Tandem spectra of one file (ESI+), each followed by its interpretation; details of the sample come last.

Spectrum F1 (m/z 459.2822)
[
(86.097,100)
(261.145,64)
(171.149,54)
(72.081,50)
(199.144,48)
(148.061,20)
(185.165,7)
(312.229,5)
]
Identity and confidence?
C21H39N4O7+; most likely C21H38N4O7 as [M+H]+. No structure assigned. Likely class: Polypeptides. Estimated probability 0.99. tR 153 s.
Assigned peaks: m/z 72.081 C4H10N+; m/z 86.097 C5H12N+; m/z 148.061 C5H10NO4+; m/z 171.149 C9H19N2O+; m/z 185.165 C10H21N2O+; m/z 199.144 C10H19N2O2+; m/z 261.145 C11H21N2O5+; m/z 312.229 C16H30N3O3+
Candidates for C21H38N4O7 [M+H]+, with the chance of each: CCC(C)C(NC(=O)C(NC(=O)C(N)C(C)C)C(C)C)C(=O)NC(CCC(=O)O)C(=O)O 14%; CC(C)CC(NC(=O)C(NC(=O)C(N)C(C)C)C(C)C)C(=O)NC(CCC(=O)O)C(=O)O (in silico) 4%; none of these 82%

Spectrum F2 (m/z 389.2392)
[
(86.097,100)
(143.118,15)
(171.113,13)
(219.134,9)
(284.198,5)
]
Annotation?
C17H33N4O6+; most likely C17H32N4O6 as [M+H]+. No structure assigned. Estimated probability 0.98. tR 155 s.
Assigned peaks: m/z 86.097 C5H12N+; m/z 143.118 C7H15N2O+; m/z 171.113 C8H15N2O2+; m/z 219.134 C9H19N2O4+; m/z 284.198 C14H26N3O3+

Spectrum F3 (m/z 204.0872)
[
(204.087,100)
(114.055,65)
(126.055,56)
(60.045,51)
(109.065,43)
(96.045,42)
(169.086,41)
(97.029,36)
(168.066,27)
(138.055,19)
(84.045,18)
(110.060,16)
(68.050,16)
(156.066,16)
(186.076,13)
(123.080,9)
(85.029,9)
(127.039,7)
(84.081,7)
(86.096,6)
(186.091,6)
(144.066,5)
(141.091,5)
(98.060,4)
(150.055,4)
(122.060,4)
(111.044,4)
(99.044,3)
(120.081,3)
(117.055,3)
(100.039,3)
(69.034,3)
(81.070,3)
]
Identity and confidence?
Ion formula C8H14NO5+; adduct and structure open. Likely class: Organooxygen compounds. Estimated probability 1.00. tR 160 s.
Assigned peaks: m/z 60.045 C2H6NO+; m/z 68.050 C4H6N+; m/z 69.034 C4H5O+; m/z 81.070 C6H9+; m/z 84.045 C4H6NO+; m/z 84.081 C5H10N+; m/z 85.029 C4H5O2+; m/z 86.096 C5H12N+; m/z 96.045 C5H6NO+; m/z 97.029 C5H5O2+; m/z 98.060 C5H8NO+; m/z 99.044 C5H7O2+; m/z 100.039 C4H6NO2+; m/z 109.065 C7H9O+; m/z 110.060 C6H8NO+; m/z 111.044 C6H7O2+; m/z 114.055 C5H8NO2+; m/z 117.055 C5H9O3+; m/z 122.060 C7H8NO+; m/z 126.055 C6H8NO2+; m/z 127.039 C6H7O3+; m/z 138.055 C7H8NO2+; m/z 144.066 C6H10NO3+; m/z 150.055 C8H8NO2+; m/z 156.066 C7H10NO3+; m/z 168.066 C8H10NO3+; m/z 186.076 C8H12NO4+; m/z 204.087 C8H14NO5+ (precursor)

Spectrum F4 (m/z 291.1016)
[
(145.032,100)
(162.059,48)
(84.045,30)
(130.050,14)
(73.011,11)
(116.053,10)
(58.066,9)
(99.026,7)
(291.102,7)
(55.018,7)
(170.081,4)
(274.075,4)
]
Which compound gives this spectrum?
Ion formula C11H19N2O5S+; adduct and structure open. Estimated probability 1.00. tR 165 s.
Assigned peaks: m/z 55.018 C3H3O+; m/z 58.066 C3H8N+; m/z 73.011 C3H5S+; m/z 84.045 C4H6NO+; m/z 99.026 C5H7S+; m/z 116.053 C5H10NS+; m/z 130.050 C5H8NO3+; m/z 145.032 C6H9O2S+; m/z 162.059 C6H12NO2S+; m/z 170.081 C8H12NO3+; m/z 274.075 C11H16NO5S+; m/z 291.102 C11H19N2O5S+ (precursor)

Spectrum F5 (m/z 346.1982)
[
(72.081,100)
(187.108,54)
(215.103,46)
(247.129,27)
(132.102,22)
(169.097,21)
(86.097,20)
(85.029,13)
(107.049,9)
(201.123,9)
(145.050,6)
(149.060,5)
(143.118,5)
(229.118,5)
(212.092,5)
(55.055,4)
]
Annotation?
C15H28N3O6+; most likely C15H27N3O6 as [M+H]+. No structure assigned. Likely class: Polypeptides. Estimated probability 0.98. tR 171 s.
Assigned peaks: m/z 55.055 C4H7+; m/z 72.081 C4H10N+; m/z 85.029 C4H5O2+; m/z 86.097 C5H12N+; m/z 107.049 C7H7O+; m/z 132.102 C6H14NO2+; m/z 143.118 C7H15N2O+; m/z 145.050 C6H9O4+; m/z 149.060 C9H9O2+; m/z 169.097 C8H13N2O2+; m/z 187.108 C8H15N2O3+; m/z 201.123 C9H17N2O3+; m/z 212.092 C10H14NO4+; m/z 215.103 C9H15N2O4+; m/z 229.118 C10H17N2O4+; m/z 247.129 C10H19N2O5+
Candidates for C15H27N3O6 [M+H]+, with the chance of each: Val-Asp-Ile, CCC(C)C(NC(=O)C(CC(=O)O)NC(=O)C(N)C(C)C)C(=O)O 9%; Val-Asp-Leu, CC(C)CC(NC(=O)C(CC(=O)O)NC(=O)C(N)C(C)C)C(=O)O 7%; none of these 84%

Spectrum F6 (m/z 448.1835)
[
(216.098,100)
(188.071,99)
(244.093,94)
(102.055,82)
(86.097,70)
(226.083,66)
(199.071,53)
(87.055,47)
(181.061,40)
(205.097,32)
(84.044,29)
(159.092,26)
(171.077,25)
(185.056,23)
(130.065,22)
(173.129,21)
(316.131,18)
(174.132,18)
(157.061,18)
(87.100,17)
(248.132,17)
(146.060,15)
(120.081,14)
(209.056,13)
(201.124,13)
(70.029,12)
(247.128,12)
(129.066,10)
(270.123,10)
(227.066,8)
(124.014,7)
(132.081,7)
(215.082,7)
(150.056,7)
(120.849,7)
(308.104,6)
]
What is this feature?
C20H26N5O7+; most likely C20H25N5O7 as [M+H]+. No structure assigned. Estimated probability 0.96. tR 172 s.
Assigned peaks: m/z 70.029 C3H4NO+; m/z 84.044 C4H6NO+; m/z 86.097 C5H12N+; m/z 87.055 C3H7N2O+; m/z 102.055 C4H8NO2+; m/z 120.081 C8H10N+; m/z 124.014 C4H2N3O2+; m/z 129.066 C5H9N2O2+; m/z 130.065 C9H8N+; m/z 132.081 C9H10N+; m/z 146.060 C9H8NO+; m/z 150.056 C8H8NO2+; m/z 157.061 C6H9N2O3+; m/z 159.092 C10H11N2+; m/z 171.077 C7H11N2O3+; m/z 173.129 C8H17N2O2+; m/z 181.061 C8H9N2O3+; m/z 185.056 C7H9N2O4+; m/z 188.071 C11H10NO2+; m/z 199.071 C8H11N2O4+; m/z 201.124 C9H17N2O3+; m/z 205.097 C11H13N2O2+; m/z 209.056 C9H9N2O4+; m/z 215.082 C12H11N2O2+; m/z 216.098 C8H14N3O4+; m/z 226.083 C9H12N3O4+; m/z 244.093 C9H14N3O5+; m/z 247.128 C10H19N2O5+; m/z 270.123 C15H16N3O2+; m/z 308.104 C17H14N3O3+
Candidates for C20H25N5O7 [M+H]+, with the chance of each: NC(=O)CC(N)C(=O)NC(CCC(=O)O)C(=O)NC(Cc1c[nH]c2ccccc12)C(=O)O 50%; none of these 50%

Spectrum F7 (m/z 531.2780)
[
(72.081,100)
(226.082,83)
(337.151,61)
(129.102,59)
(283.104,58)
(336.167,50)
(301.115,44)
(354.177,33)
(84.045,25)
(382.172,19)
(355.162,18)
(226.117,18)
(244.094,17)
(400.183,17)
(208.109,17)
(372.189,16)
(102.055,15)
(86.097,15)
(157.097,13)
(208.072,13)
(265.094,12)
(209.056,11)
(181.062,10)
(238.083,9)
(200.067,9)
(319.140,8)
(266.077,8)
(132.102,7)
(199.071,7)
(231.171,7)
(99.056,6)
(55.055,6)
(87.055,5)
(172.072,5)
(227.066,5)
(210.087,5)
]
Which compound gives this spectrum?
C22H39N6O9+; most likely C22H38N6O9 as [M+H]+. No structure assigned. Estimated probability 0.99. tR 173 s.
Assigned peaks: m/z 55.055 C4H7+; m/z 72.081 C4H10N+; m/z 84.045 C4H6NO+; m/z 86.097 C5H12N+; m/z 87.055 C3H7N2O+; m/z 99.056 C4H7N2O+; m/z 102.055 C4H8NO2+; m/z 129.102 C6H13N2O+; m/z 132.102 C6H14NO2+; m/z 157.097 C7H13N2O2+; m/z 172.072 C6H10N3O3+; m/z 181.062 C8H9N2O3+; m/z 199.071 C8H11N2O4+; m/z 200.067 C7H10N3O4+; m/z 208.072 C9H10N3O3+; m/z 209.056 C9H9N2O4+; m/z 210.087 C9H12N3O3+; m/z 226.082 C9H12N3O4+; m/z 227.066 C9H11N2O5+; m/z 231.171 C11H23N2O3+; m/z 238.083 C10H12N3O4+; m/z 244.094 C9H14N3O5+; m/z 265.094 C11H13N4O4+; m/z 266.077 C11H12N3O5+; m/z 283.104 C11H15N4O5+; m/z 301.115 C11H17N4O6+; m/z 319.140 C14H23O8+; m/z 355.162 C15H23N4O6+; m/z 372.189 C15H26N5O6+; m/z 382.172 C16H24N5O6+; m/z 400.183 C16H26N5O7+

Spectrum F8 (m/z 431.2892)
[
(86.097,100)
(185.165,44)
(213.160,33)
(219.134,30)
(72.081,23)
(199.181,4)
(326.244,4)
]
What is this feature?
C20H39N4O6+; most likely C20H38N4O6 as [M+H]+. No structure assigned. Estimated probability 0.99. tR 175 s.
Assigned peaks: m/z 72.081 C4H10N+; m/z 86.097 C5H12N+; m/z 185.165 C10H21N2O+; m/z 199.181 C11H23N2O+; m/z 213.160 C11H21N2O2+; m/z 219.134 C9H19N2O4+; m/z 326.244 C17H32N3O3+

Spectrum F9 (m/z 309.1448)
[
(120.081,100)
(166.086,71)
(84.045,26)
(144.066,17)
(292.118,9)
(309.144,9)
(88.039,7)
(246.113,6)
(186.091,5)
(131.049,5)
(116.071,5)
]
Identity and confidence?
C15H21N2O5+; most likely C15H20N2O5 as [M+H]+. No structure assigned. Likely class: Carboxylic acids and derivatives. Estimated probability 0.99. tR 177 s.
Assigned peaks: m/z 84.045 C4H6NO+; m/z 88.039 C3H6NO2+; m/z 116.071 C5H10NO2+; m/z 120.081 C8H10N+; m/z 131.049 C9H7O+; m/z 144.066 C6H10NO3+; m/z 166.086 C9H12NO2+; m/z 186.091 C12H12NO+; m/z 246.113 C14H16NO3+; m/z 292.118 C15H18NO5+; m/z 309.144 C15H21N2O5+ (precursor)
Candidates for C15H20N2O5 [M+H]+, with the chance of each: COC(=O)C(N)CCC(=O)NC(Cc1ccccc1)C(=O)O (in silico) 16%; none of these 84%

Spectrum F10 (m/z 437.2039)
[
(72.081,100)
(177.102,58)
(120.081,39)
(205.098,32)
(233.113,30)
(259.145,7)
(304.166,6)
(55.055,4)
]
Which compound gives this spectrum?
C20H29N4O7+; most likely C20H28N4O7 as [M+H]+. No structure assigned. Estimated probability 0.99. tR 178 s.
Assigned peaks: m/z 55.055 C4H7+; m/z 72.081 C4H10N+; m/z 120.081 C8H10N+; m/z 177.102 C10H13N2O+; m/z 205.098 C11H13N2O2+; m/z 233.113 C9H17N2O5+; m/z 259.145 C15H19N2O2+; m/z 304.166 C16H22N3O3+
Candidates for C20H28N4O7 [M+H]+, with the chance of each: CC(C)C(NC(=O)C(Cc1ccccc1)NC(=O)CN)C(=O)NC(CC(=O)O)C(=O)O (in silico) 21%; none of these 79%

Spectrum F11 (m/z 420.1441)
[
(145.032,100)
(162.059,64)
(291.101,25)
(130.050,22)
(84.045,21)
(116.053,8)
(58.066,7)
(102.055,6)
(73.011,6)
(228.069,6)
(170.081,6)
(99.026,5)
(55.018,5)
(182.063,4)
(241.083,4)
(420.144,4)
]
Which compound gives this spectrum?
C16H26N3O8S+; most likely C16H25N3O8S as [M+H]+. No structure assigned. Likely class: Carboxylic acids and derivatives. Estimated probability 1.00. tR 185 s.
Assigned peaks: m/z 55.018 C3H3O+; m/z 58.066 C3H8N+; m/z 73.011 C3H5S+; m/z 84.045 C4H6NO+; m/z 99.026 C5H7S+; m/z 102.055 C4H8NO2+; m/z 116.053 C5H10NS+; m/z 130.050 C5H8NO3+; m/z 145.032 C6H9O2S+; m/z 162.059 C6H12NO2S+; m/z 170.081 C8H12NO3+; m/z 182.063 C9H12NOS+; m/z 228.069 C10H14NO3S+; m/z 241.083 C10H13N2O5+; m/z 291.101 C11H19N2O5S+; m/z 420.144 C16H26N3O8S+ (precursor)
Candidates for C16H25N3O8S [M+H]+, with the chance of each: C=CCSCC(NC(=O)CCC(NC(=O)CCC(N)C(=O)O)C(=O)O)C(=O)O (in silico) 22%; none of these 78%

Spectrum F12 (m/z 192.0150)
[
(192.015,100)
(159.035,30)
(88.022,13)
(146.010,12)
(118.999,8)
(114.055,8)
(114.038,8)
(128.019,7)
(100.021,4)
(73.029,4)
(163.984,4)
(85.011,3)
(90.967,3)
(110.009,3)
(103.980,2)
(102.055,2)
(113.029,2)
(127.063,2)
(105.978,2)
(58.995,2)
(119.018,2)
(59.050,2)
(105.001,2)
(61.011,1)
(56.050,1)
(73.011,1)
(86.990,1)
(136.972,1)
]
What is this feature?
Ion formula C6H10NO2S2+; adduct and structure open. Estimated probability 0.96. tR 185 s.
Assigned peaks: m/z 56.050 C3H6N+; m/z 58.995 C2H3S+; m/z 59.050 C3H7O+; m/z 61.011 C2H5S+; m/z 73.011 C3H5S+; m/z 73.029 C3H5O2+; m/z 85.011 C4H5S+; m/z 86.990 C3H3OS+; m/z 88.022 C3H6NS+; m/z 90.967 C2H3S2+; m/z 100.021 C4H6NS+; m/z 102.055 C4H8NO2+; m/z 103.980 C2H2NO2S+; m/z 105.001 C3H5O2S+; m/z 105.978 C2H4NS2+; m/z 110.009 C2H8NS2+; m/z 114.038 C5H8NS+; m/z 114.055 C5H8NO2+; m/z 118.999 C4H7S2+; m/z 136.972 C3H5O2S2+; m/z 146.010 C5H8NS2+; m/z 163.984 C4H6NO2S2+; m/z 192.015 C6H10NO2S2+ (precursor)

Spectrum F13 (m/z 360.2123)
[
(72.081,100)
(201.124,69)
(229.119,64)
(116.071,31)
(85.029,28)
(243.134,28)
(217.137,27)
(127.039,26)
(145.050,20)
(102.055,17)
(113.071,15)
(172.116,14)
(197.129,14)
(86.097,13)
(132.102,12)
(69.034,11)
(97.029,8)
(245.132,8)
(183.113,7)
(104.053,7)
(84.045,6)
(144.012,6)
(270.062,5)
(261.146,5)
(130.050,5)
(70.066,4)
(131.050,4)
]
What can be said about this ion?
C16H30N3O6+; most likely C16H29N3O6 as [M+H]+. No structure assigned. Estimated probability 0.92. tR 185 s.
Assigned peaks: m/z 69.034 C4H5O+; m/z 70.066 C4H8N+; m/z 72.081 C4H10N+; m/z 84.045 C4H6NO+; m/z 85.029 C4H5O2+; m/z 86.097 C5H12N+; m/z 97.029 C5H5O2+; m/z 102.055 C4H8NO2+; m/z 113.071 C5H9N2O+; m/z 116.071 C5H10NO2+; m/z 127.039 C6H7O3+; m/z 130.050 C5H8NO3+; m/z 131.050 C9H7O+; m/z 132.102 C6H14NO2+; m/z 145.050 C6H9O4+; m/z 183.113 C9H15N2O2+; m/z 197.129 C10H17N2O2+; m/z 201.124 C9H17N2O3+; m/z 229.119 C10H17N2O4+; m/z 243.134 C11H19N2O4+; m/z 261.146 C11H21N2O5+

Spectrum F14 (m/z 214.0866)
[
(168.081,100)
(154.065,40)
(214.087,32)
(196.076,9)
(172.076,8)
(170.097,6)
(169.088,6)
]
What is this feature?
Ion formula C13H12NO2+; adduct and structure open. Estimated probability 1.00. tR 194 s.
Assigned peaks: m/z 154.065 C11H8N+; m/z 168.081 C12H10N+; m/z 170.097 C12H12N+; m/z 172.076 C11H10NO+; m/z 196.076 C13H10NO+; m/z 214.087 C13H12NO2+ (precursor)

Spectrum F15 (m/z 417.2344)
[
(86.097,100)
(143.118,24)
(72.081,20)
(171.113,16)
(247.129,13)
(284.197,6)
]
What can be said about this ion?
C18H33N4O7+; most likely C18H32N4O7 as [M+H]+. No structure assigned. Likely class: Polypeptides. Estimated probability 0.97. tR 195 s.
Assigned peaks: m/z 72.081 C4H10N+; m/z 86.097 C5H12N+; m/z 143.118 C7H15N2O+; m/z 171.113 C8H15N2O2+; m/z 247.129 C10H19N2O5+; m/z 284.197 C14H26N3O3+

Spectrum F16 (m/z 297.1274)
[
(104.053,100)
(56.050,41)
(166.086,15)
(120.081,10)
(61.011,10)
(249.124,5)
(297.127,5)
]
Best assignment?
Neutral formula C14H20N2O3S ([M+H]+); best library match H-Met-Phe-OH, SMILES CSCCC(N)C(=O)NC(Cc1ccccc1)C(=O)O. tR 195 s.
Assigned peaks: m/z 56.050 C3H6N+; m/z 61.011 C2H5S+; m/z 104.053 C4H10NS+; m/z 120.081 C8H10N+ phenylalanine immonium; m/z 166.086 C9H12NO2+; m/z 249.124 C13H17N2O3+; m/z 297.127 C14H21N2O3S+ (precursor)

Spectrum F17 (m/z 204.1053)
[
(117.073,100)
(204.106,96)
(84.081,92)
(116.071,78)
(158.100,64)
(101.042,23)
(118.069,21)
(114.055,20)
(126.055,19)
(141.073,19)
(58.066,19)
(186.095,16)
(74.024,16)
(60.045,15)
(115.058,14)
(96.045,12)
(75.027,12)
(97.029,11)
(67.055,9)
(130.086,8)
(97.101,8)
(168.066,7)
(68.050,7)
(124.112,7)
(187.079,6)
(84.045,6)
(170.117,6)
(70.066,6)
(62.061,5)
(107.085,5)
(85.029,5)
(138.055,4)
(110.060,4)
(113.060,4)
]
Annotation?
Ion formula C9H18NO2S+; adduct and structure open. Likely class: Carboxylic acids and derivatives. Estimated probability 0.99. tR 200 s.
Assigned peaks: m/z 58.066 C3H8N+; m/z 60.045 C2H6NO+; m/z 62.061 C2H8NO+; m/z 67.055 C5H7+; m/z 68.050 C4H6N+; m/z 70.066 C4H8N+; m/z 74.024 C2H4NO2+; m/z 75.027 C3H7S+; m/z 84.045 C4H6NO+; m/z 84.081 C5H10N+; m/z 85.029 C4H5O2+; m/z 96.045 C5H6NO+; m/z 97.029 C5H5O2+; m/z 97.101 C7H13+; m/z 101.042 C5H9S+; m/z 107.085 C8H11+; m/z 110.060 C6H8NO+; m/z 113.060 C6H9O2+; m/z 114.055 C5H8NO2+; m/z 115.058 C6H11S+; m/z 116.071 C5H10NO2+; m/z 117.073 C6H13S+; m/z 118.069 C5H12NS+; m/z 124.112 C8H14N+; m/z 126.055 C6H8NO2+; m/z 130.086 C6H12NO2+; m/z 141.073 C8H13S+; m/z 158.100 C8H16NS+; m/z 170.117 C9H16NO2+; m/z 186.095 C9H16NOS+; m/z 187.079 C9H15O2S+; m/z 204.106 C9H18NO2S+ (precursor)
Candidates for C9H17NO2S [M+H]+, with the chance of each: CC1(C)CC(C(=O)O)NC(C)(C)S1 (in silico) 12%; none of these 88%

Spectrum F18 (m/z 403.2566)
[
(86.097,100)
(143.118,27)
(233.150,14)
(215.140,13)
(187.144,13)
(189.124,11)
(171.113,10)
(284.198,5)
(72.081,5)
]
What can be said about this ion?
C18H35N4O6+; most likely C18H34N4O6 as [M+H]+. No structure assigned. Likely class: Polypeptides. Estimated probability 0.98. tR 200 s.
Assigned peaks: m/z 72.081 C4H10N+; m/z 86.097 C5H12N+; m/z 143.118 C7H15N2O+; m/z 171.113 C8H15N2O2+; m/z 187.144 C9H19N2O2+; m/z 189.124 C8H17N2O3+; m/z 215.140 C10H19N2O3+; m/z 233.150 C10H21N2O4+; m/z 284.198 C14H26N3O3+

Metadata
Mass spectrometer: Q Exactive
Sample: method: reverse phase C18, positive ESI, Q Exactive; extract: methanol-water 1:1; material: Onions
Title: Burger ingredients common human diet
Accession: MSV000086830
